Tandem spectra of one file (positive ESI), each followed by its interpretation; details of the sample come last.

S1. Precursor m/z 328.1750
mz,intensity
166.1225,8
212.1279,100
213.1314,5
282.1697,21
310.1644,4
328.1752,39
Likely formula C16H25NO6 ([M+H]+, ion C16H26NO6+). RT = 3.3 min.
Peak formulas, by exact mass: 166.1225 = C10H16NO+; 212.1279 = C11H18NO3+; 282.1697 = C15H24NO4+ (CH2O2 lost); 328.1752 = precursor

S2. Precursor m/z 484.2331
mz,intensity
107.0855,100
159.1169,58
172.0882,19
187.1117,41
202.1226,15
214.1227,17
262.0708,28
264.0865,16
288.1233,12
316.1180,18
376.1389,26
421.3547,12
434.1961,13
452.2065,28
Ion formula C27H34NO7+; adduct and structure open. RT = 4.7 min.
Peak formulas, by exact mass: 107.0855 = C8H11+; 159.1169 = C12H15+; 172.0882 = C12H12O+•; 187.1117 = C13H15O+; 202.1226 = C13H16NO+; 214.1227 = C14H16NO+; 262.0708 = C13H12NO5+; 264.0865 = C13H14NO5+; 288.1233 = C16H18NO4+; 316.1180 = C17H18NO5+; 376.1389 = C19H22NO7+; 434.1961 = C26H28NO5+ (CH6O2 lost); 452.2065 = C26H30NO6+ (CH4O lost)

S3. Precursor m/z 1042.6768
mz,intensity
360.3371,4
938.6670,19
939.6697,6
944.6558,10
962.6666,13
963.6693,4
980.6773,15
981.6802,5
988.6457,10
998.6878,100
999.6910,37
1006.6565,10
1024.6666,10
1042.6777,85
Likely formula C54H95N3O16 ([M+H]+, ion C54H96N3O16+). Class: Macrolides and analogues. RT = 5.8 min.
Peak formulas, by exact mass: 938.6670 = C51H92N3O12+; 944.6558 = C53H90N3O11+ (CH6O5 lost); 962.6666 = C53H92N3O12+ (CH4O4 lost); 980.6773 = C53H94N3O13+ (CH2O3 lost); 988.6457 = C54H90N3O13+ (3 H2O lost); 998.6878 = C53H96N3O14+ (CO2 lost); 1006.6565 = C54H92N3O14+ (2 H2O lost); 1024.6666 = C54H94N3O15+ (H2O lost); 1042.6777 = precursor

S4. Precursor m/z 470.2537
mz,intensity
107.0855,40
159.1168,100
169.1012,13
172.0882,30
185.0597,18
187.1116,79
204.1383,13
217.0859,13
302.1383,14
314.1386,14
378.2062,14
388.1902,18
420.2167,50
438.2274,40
Ion formula C27H36NO6+; adduct and structure open. RT = 4.0 min.
Peak formulas, by exact mass: 107.0855 = C8H11+; 159.1168 = C12H15+; 169.1012 = C13H13+; 172.0882 = C12H12O+•; 185.0597 = C12H9O2+; 187.1116 = C13H15O+; 204.1383 = C13H18NO+; 217.0859 = C13H13O3+; 302.1383 = C17H20NO4+; 314.1386 = C18H20NO4+; 378.2062 = C24H28NO3+ (C3H8O3 lost); 388.1902 = C25H26NO3+ (C2H10O3 lost); 420.2167 = C26H30NO4+ (CH6O2 lost); 438.2274 = C26H32NO5+ (CH4O lost)

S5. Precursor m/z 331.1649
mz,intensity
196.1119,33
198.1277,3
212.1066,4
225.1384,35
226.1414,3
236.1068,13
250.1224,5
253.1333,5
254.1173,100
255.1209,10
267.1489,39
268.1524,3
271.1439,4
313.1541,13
Likely formula C18H22N2O4 ([M+H]+, ion C18H23N2O4+). RT = 3.5 min.
Peak formulas, by exact mass: 196.1119 = C14H14N+; 212.1066 = C14H14NO+; 225.1384 = C15H17N2+; 236.1068 = C16H14NO+ (C2H9NO3 lost); 250.1224 = C17H16NO+ (CH7NO3 lost); 253.1333 = C16H17N2O+ (C2H6O3 lost); 254.1173 = C16H16NO2+ (C2H7NO2 lost); 267.1489 = C17H19N2O+ (CH2O2 + H2O lost); 271.1439 = C16H19N2O2+ (C2H4O2 lost); 313.1541 = C18H21N2O3+ (H2O lost)

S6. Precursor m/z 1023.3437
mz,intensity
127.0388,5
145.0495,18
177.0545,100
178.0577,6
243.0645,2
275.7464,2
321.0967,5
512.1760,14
Ion formula C46H59N2O24+; adduct and structure open. RT = 2.1 min.
Peak formulas, by exact mass: 127.0388 = C6H7O3+; 145.0495 = C6H9O4+; 177.0545 = C10H9O3+; 321.0967 = C16H17O7+; 512.1760 = C23H30NO12+
Chance of each structure for C23H29NO12 [2M+H]+: Hygromycin A, CC(=O)C1OC(Oc2ccc(C=C(C)C(=O)NC3C(O)C(O)C4OCOC4C3O)cc2O)C(O)C1O, p=0.30; CC(=O)C1OC(Oc2cc(C=C(C)C(=O)NC3C(O)C(O)C4OCOC4C3O)ccc2O)C(O)C1O, p=0.05; something else, p=0.65

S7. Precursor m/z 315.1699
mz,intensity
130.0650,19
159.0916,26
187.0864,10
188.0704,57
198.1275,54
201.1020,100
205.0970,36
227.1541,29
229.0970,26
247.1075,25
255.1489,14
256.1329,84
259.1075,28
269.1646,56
Likely formula C18H22N2O3 ([M+H]+, ion C18H23N2O3+). RT = 5.4 min.
Peak formulas, by exact mass: 130.0650 = C9H8N+; 159.0916 = C10H11N2+; 187.0864 = C11H11N2O+; 188.0704 = C11H10NO2+; 198.1275 = C14H16N+; 201.1020 = C12H13N2O+; 205.0970 = C11H13N2O2+; 227.1541 = C15H19N2+ (C3H4O3 lost); 229.0970 = C13H13N2O2+ (C5H10O lost); 247.1075 = C13H15N2O3+ (C5H8 lost); 255.1489 = C16H19N2O+ (C2H4O2 lost); 256.1329 = C16H18NO2+ (C2H5NO lost); 259.1075 = C14H15N2O3+ (C4H8 lost); 269.1646 = C17H21N2O+ (CH2O2 lost)
Chance of each structure for C18H22N2O3 [M+H]+: Ac-r-N-DMAT, C=CC(C)(C)n1cc(CC(NC(C)=O)C(=O)O)c2ccccc21, p=0.27; something else, p=0.73

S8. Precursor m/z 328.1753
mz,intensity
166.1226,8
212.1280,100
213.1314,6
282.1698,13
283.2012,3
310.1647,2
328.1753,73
Likely formula C16H25NO6 ([M+H]+, ion C16H26NO6+). RT = 3.1 min.
Peak formulas, by exact mass: 166.1226 = C10H16NO+; 212.1280 = C11H18NO3+; 282.1698 = C15H24NO4+ (CH2O2 lost); 328.1753 = precursor

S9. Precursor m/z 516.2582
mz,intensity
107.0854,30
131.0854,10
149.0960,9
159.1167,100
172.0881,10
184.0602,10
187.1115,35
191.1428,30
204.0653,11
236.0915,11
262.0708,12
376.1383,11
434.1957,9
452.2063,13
Ion formula C28H38NO8+; adduct and structure open. RT = 4.8 min.
Peak formulas, by exact mass: 107.0854 = C8H11+; 131.0854 = C10H11+; 149.0960 = C10H13O+; 159.1167 = C12H15+; 172.0881 = C12H12O+•; 184.0602 = C8H10NO4+; 187.1115 = C13H15O+; 191.1428 = C13H19O+; 204.0653 = C11H10NO3+; 236.0915 = C12H14NO4+; 262.0708 = C13H12NO5+; 376.1383 = C19H22NO7+; 434.1957 = C26H28NO5+ (C2H10O3 lost); 452.2063 = C26H30NO6+ (C2H8O2 lost)

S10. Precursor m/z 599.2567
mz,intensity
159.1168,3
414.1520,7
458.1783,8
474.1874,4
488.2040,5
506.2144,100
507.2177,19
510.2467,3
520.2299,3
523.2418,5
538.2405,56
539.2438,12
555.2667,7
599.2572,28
Likely formula C29H40N2O10 ([M+Na]+, ion C29H40N2NaO10+). RT = 4.9 min.
Peak formulas, by exact mass: 414.1520 = C20H25NNaO7+; 538.2405 = C28H37NNaO8+ (CH3NO2 lost); 555.2667 = C28H40N2NaO8+ (CO2 lost); 599.2572 = precursor
Chance of each structure for C29H40N2O10 [M+Na]+: Geldanamycin B, COC1=C2CC(C)CC(OC)C(O)C(C)C=C(C)C(OC(N)=O)C(OC)C=CC=C(C)C(=O)NC(=C2O)C(=O)C1=O, p=0.08; COC1=C2CC(C)CC(OC)C(O)C(C)(O)C=C(C)C(OC(N)=O)C(OC)C=CC=C(C)C(=O)NC(=CC1=O)C2=O, p=0.07; something else, p=0.85

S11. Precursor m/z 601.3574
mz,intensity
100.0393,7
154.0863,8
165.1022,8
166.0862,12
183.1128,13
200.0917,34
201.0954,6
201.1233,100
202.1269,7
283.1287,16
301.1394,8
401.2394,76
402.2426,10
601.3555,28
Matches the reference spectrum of deferrioxamine E. Formula C27H48N6O9, ion [M+H]+, structure O=C1CCC(=O)N(O)CCCCCNC(=O)CCC(=O)N(O)CCCCCNC(=O)CCC(=O)N(O)CCCCCN1. RT = 3.1 min.
Peak formulas, by exact mass: 100.0393 = C4H6NO2+; 154.0863 = C8H12NO2+; 165.1022 = C9H13N2O+; 166.0862 = C9H12NO2+; 183.1128 = C9H15N2O2+; 201.1233 = C9H17N2O3+; 401.2394 = C18H33N4O6+; 601.3555 = precursor

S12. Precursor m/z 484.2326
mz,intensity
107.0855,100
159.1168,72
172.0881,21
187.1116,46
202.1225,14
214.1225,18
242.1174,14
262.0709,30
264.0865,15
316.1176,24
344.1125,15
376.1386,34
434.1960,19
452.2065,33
Ion formula C27H34NO7+; adduct and structure open. RT = 4.8 min.
Peak formulas, by exact mass: 107.0855 = C8H11+; 159.1168 = C12H15+; 172.0881 = C12H12O+•; 187.1116 = C13H15O+; 202.1225 = C13H16NO+; 214.1225 = C14H16NO+; 242.1174 = C15H16NO2+; 262.0709 = C13H12NO5+; 264.0865 = C13H14NO5+; 316.1176 = C17H18NO5+; 344.1125 = C18H18NO6+; 376.1386 = C19H22NO7+; 434.1960 = C26H28NO5+ (CH6O2 lost); 452.2065 = C26H30NO6+ (CH4O lost)

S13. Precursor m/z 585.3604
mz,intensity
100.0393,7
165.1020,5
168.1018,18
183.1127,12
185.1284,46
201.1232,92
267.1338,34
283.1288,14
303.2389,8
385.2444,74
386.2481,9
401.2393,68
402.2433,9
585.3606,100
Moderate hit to dehydroxynocardamine, O=C1CCC(=O)NCCCCCN(O)C(=O)CCC(=O)NCCCCCN(O)C(=O)CCC(=O)NCCCCCN1; C27H48N6O8 as [M+H]+. The formula is firmer than the structure. Compound class: Phenylpropanoids and polyketides / Macrolactams. RT = 2.5 min.
Peak formulas, by exact mass: 100.0393 = C4H6NO2+; 165.1020 = C9H13N2O+; 168.1018 = C9H14NO2+; 183.1127 = C9H15N2O2+; 185.1284 = C9H17N2O2+; 201.1232 = C9H17N2O3+; 303.2389 = C14H31N4O3+; 385.2444 = C18H33N4O5+; 401.2393 = C18H33N4O6+; 585.3606 = precursor

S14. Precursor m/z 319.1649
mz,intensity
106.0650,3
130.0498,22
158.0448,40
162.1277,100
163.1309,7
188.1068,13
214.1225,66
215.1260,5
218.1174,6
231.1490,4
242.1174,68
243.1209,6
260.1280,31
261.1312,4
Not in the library, but it fragments like a known compound (CC(=O)NC(CC(=O)c1ccccc1N)C(=O)O) offset by +68.0626 = +C5H8. That gives C17H22N2O4 ([M+H]+). The scaffold is a hypothesis. RT = 5.2 min.
Peak formulas, by exact mass: 130.0498 = C5H8NO3+; 158.0448 = C6H8NO4+; 162.1277 = C11H16N+; 188.1068 = C12H14NO+; 214.1225 = C14H16NO+; 218.1174 = C13H16NO2+; 231.1490 = C14H19N2O+ (C3H4O3 lost); 242.1174 = C15H16NO2+ (C2H7NO2 lost); 260.1280 = C15H18NO3+ (C2H5NO lost)

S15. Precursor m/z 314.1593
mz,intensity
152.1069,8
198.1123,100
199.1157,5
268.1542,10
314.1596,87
Likely formula C15H23NO6 ([M+H]+, ion C15H24NO6+). RT = 2.5 min.
Peak formulas, by exact mass: 152.1069 = C9H14NO+; 198.1123 = C10H16NO3+; 268.1542 = C14H22NO4+ (CH2O2 lost); 314.1596 = precursor

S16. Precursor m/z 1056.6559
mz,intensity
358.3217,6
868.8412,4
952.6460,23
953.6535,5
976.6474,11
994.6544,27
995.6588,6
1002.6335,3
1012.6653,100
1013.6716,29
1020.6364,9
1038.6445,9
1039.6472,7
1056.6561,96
Likely formula C54H93N3O17 ([M+H]+, ion C54H94N3O17+). Class: Macrolides and analogues. RT = 5.4 min.
Peak formulas, by exact mass: 358.3217 = C23H40N3+; 952.6460 = C51H90N3O13+; 976.6474 = C53H90N3O13+ (CH4O4 lost); 994.6544 = C53H92N3O14+ (CH2O3 lost); 1012.6653 = C53H94N3O15+ (CO2 lost); 1020.6364 = C54H90N3O15+ (2 H2O lost); 1038.6445 = C54H92N3O16+ (H2O lost); 1056.6561 = precursor
Chance of each structure for C54H93N3O17 [M+H]+: TMC 34, CNC(=N)NCCCC=CCCC=C(C)CC(C)C1OC(=O)C=CC(C)C(O)CC(O)C(C)C(O)CCC(C)C(O)CC2(O)OC(CC(OC(=O)CC(=O)O)CC(O)CC(O)C(C)C(O)C=CC1C)CC(O)C2O, p=0.52; something else, p=0.48

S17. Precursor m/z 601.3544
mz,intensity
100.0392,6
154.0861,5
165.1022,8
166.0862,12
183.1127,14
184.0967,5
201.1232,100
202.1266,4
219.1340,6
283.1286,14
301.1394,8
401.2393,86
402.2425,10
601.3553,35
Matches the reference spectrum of deferrioxamine E. Formula C27H48N6O9, ion [M+H]+, structure ON1CCCCCNC(=O)CCC(=O)N(O)CCCCCNC(=O)CCC(=O)N(O)CCCCCNC(=O)CCC1=O. Belongs to Phenylpropanoids and polyketides / Macrolactams. RT = 2.9 min.
Peak formulas, by exact mass: 100.0392 = C4H6NO2+; 154.0861 = C8H12NO2+; 165.1022 = C9H13N2O+; 166.0862 = C9H12NO2+; 183.1127 = C9H15N2O2+; 201.1232 = C9H17N2O3+; 401.2393 = C18H33N4O6+; 601.3553 = precursor

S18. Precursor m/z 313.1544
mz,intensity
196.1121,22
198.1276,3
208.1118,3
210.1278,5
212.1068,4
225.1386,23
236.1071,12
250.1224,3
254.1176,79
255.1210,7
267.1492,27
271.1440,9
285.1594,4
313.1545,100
Ion formula C18H21N2O3+; adduct and structure open. Class: Carboxylic acids and derivatives. RT = 3.8 min.
Peak formulas, by exact mass: 196.1121 = C14H14N+; 210.1278 = C15H16N+; 212.1068 = C14H14NO+; 225.1386 = C15H17N2+ (C3H4O3 lost); 236.1071 = C16H14NO+ (C2H7NO2 lost); 254.1176 = C16H16NO2+ (C2H5NO lost); 267.1492 = C17H19N2O+ (CH2O2 lost); 271.1440 = C16H19N2O2+ (C2H2O lost); 285.1594 = C17H21N2O2+ (CO lost); 313.1545 = precursor

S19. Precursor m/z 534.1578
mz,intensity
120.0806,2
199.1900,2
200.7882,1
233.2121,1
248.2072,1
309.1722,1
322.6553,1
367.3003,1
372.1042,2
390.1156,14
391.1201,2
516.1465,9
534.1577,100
Ion formula C23H29NNaO12+; adduct and structure open. Class: Organooxygen compounds. RT = 2.2 min.
Peak formulas, by exact mass: 120.0806 = C8H10N+; 372.1042 = C17H19NNaO7+; 390.1156 = C17H21NNaO8+; 516.1465 = C23H27NNaO11+ (H2O lost); 534.1577 = precursor

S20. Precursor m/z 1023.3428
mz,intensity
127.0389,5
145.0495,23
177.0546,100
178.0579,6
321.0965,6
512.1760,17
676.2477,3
Ion formula C46H59N2O24+; adduct and structure open. RT = 2.0 min.
Peak formulas, by exact mass: 127.0389 = C6H7O3+; 145.0495 = C6H9O4+; 177.0546 = C10H9O3+; 321.0965 = C16H17O7+; 512.1760 = C23H30NO12+
Chance of each structure for C23H29NO12 [2M+H]+: Hygromycin A, CC(=O)C1OC(Oc2ccc(C=C(C)C(=O)NC3C(O)C(O)C4OCOC4C3O)cc2O)C(O)C1O, p=0.30; CC(=O)C1OC(Oc2cc(C=C(C)C(=O)NC3C(O)C(O)C4OCOC4C3O)ccc2O)C(O)C1O, p=0.05; something else, p=0.65

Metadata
Sample origin: Streptomyces sp.
Instrument: Q Exactive
Preparation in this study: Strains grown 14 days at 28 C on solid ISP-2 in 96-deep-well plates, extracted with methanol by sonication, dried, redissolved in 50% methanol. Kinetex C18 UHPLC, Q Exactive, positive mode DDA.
Material: culture extract
Medium: ISP-2 agar
Time: 14 days
Extract: methanol
Method: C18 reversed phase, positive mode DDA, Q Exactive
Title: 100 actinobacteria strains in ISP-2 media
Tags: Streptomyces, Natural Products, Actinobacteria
